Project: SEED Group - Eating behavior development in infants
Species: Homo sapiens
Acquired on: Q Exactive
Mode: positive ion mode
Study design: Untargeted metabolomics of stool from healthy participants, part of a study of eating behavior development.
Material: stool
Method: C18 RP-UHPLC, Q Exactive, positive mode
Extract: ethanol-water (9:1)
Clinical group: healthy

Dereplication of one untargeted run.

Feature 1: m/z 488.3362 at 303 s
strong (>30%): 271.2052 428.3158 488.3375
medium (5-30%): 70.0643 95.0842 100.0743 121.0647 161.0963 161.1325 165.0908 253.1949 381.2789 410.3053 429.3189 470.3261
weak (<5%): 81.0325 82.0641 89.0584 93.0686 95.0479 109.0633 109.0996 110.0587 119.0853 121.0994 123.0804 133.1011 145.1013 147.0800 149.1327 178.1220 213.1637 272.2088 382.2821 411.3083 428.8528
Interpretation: Ion C29H46NO5+, likely [M+H]+ of C29H45NO5; structure open. Likely class: Steroids and steroid derivatives.
Fragment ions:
488.3375 precursor
470.3261 C29H44NO4+ loss of H2O
428.3158 C27H42NO3+ loss of C2H4O2
410.3053 C27H40NO2+ loss of C2H6O3
381.2789 C26H37O2+
271.2052 C19H27O+
253.1949 C19H25+
165.0908 C10H13O2+
161.1325 C12H17+
161.0963 C11H13O+
121.0647 C8H9O+
119.0853 C9H11+
70.0643 C4H8N+

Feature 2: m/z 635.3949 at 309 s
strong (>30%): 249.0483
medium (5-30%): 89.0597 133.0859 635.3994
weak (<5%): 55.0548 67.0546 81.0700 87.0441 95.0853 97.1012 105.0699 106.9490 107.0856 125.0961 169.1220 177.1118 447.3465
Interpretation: No confident match or formula.

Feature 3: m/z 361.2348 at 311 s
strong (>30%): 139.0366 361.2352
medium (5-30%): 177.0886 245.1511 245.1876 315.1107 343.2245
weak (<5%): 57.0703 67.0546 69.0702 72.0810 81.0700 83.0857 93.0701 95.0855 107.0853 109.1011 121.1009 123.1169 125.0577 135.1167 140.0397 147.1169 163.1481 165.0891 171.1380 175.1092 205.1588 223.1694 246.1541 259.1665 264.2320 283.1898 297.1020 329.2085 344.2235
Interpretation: Ion C20H34NaO4+, likely [M+Na]+ of C20H34O4; structure open.
Ranked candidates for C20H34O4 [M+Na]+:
Nuapapuin a methyl ester, COC(=O)C(C)C1CCC(C)(CCC2=C(C)CCCC2(C)C)OO1: 13%
other: 87%
Fragment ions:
361.2352 precursor
343.2245 C20H32NaO3+ loss of H2O
259.1665 C15H24NaO2+
245.1876 C15H26NaO+
245.1511 C14H22NaO2+
223.1694 C14H23O2+
177.0886 C9H14NaO2+
171.1380 C10H19O2+
139.0366 C5H8NaO3+
109.1011 C8H13+
95.0855 C7H11+
81.0700 C6H9+

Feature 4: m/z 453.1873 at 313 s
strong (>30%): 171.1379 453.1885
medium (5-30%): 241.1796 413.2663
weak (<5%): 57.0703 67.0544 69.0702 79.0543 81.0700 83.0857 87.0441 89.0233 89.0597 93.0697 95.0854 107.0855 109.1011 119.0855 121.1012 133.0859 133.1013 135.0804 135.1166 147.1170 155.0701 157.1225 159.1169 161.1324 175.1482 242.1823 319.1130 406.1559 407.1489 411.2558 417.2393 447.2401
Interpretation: Ion C24H30NaO7+, likely [M+Na]+ of C24H30O7; structure open. This ion alone may not settle the call.
Fragment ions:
453.1885 precursor
241.1796 C14H25O3+
171.1379 C10H19O2+
109.1011 C8H13+
107.0855 C8H11+
95.0854 C7H11+
81.0700 C6H9+
57.0703 C4H9+

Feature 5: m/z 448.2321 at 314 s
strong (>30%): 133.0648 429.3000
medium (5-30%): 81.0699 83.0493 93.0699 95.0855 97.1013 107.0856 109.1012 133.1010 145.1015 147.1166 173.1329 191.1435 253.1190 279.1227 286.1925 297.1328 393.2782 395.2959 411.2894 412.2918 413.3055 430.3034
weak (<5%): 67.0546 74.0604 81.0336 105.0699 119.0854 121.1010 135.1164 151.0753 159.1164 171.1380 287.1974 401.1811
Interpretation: Ion C24H34NO7+, likely [M+NH4]+ of C24H30O7; structure open.
Fragment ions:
297.1328 C15H21O6+
279.1227 C15H19O5+
191.1435 C13H19O+
173.1329 C13H17+
171.1380 C10H19O2+
159.1164 C12H15+
151.0753 C9H11O2+
147.1166 C11H15+
145.1015 C11H13+
135.1164 C10H15+
133.0648 C9H9O+
121.1010 C9H13+
119.0854 C9H11+
109.1012 C8H13+
107.0856 C8H11+
105.0699 C8H9+
97.1013 C7H13+
95.0855 C7H11+
93.0699 C7H9+
83.0493 C5H7O+
81.0699 C6H9+
81.0336 C5H5O+
67.0546 C5H7+
